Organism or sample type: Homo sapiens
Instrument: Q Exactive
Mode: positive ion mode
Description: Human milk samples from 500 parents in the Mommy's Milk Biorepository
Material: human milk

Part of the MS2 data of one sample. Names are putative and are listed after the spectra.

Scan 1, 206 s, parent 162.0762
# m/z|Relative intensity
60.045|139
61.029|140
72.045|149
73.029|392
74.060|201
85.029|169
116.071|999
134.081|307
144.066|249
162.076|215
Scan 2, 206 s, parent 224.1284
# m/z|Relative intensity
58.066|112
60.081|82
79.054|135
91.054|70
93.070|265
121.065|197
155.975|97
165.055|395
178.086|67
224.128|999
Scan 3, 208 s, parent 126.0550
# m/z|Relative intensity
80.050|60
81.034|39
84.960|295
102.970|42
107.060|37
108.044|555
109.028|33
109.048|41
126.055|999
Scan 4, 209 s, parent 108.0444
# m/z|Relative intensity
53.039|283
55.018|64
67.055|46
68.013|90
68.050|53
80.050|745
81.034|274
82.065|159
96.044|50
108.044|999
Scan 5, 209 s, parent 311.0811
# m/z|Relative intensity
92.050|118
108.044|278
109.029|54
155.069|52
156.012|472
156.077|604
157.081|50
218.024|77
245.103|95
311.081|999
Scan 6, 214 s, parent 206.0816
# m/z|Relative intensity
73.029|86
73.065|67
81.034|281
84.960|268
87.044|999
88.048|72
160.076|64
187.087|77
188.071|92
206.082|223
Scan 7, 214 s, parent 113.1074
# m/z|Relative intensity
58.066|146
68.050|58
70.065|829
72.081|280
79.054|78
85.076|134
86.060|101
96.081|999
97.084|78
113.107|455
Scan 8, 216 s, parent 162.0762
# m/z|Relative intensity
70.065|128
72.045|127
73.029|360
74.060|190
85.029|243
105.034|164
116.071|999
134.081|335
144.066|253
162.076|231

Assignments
1 (162.0762): Composition C6H12NO4+; not identified further.
2 (224.1284): Composition C12H18NO3+; not identified further.
3 (126.0550): C6H8NO2+; most likely C6H7NO2 as [M+H]+. No structure assigned. Likely class: Phenols.
Chance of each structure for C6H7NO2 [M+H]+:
- 4-aminobenzene-1,3-diol, Nc1ccc(O)cc1O: 0.11
- 4-Aminocatechol, Nc1ccc(O)c(O)c1: 0.11
- 3-aminobenzene-1,2-diol, Nc1cccc(O)c1O: 0.07
- 2-aminobenzene-1,3-diol, Nc1c(O)cccc1O: 0.05
- aminohydroquinone, Nc1cc(O)ccc1O: 0.04
- not listed: 0.62
4 (108.0444): Composition C6H6NO+; not identified further.
Chance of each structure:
- 3-amino-4-hydroxycyclohexa-2,5-dien-1-one, NC1=CC(=O)C=CC1O as [M+H-H2O]+: 0.09
- Pyridine-3-carbaldehyde, O=Cc1cccnc1 as [M+H]+: 0.05
- not listed: 0.86
5 (311.0811): [M+H]+, C12H14N4O4S, COc1cc(NS(=O)(=O)c2ccc(N)cc2)nc(OC)n1, Sulfadimethoxine [level 2] The isomer Sulfadoxine (COc1ncnc(NS(=O)(=O)c2ccc(N)cc2)c1OC) fits about as well.
6 (206.0816): Ion formula probably C11H12NO3+.
7 (113.1074): Composition C6H13N2+; not identified further.
8 (162.0762): Composition C6H12NO4+; not identified further.
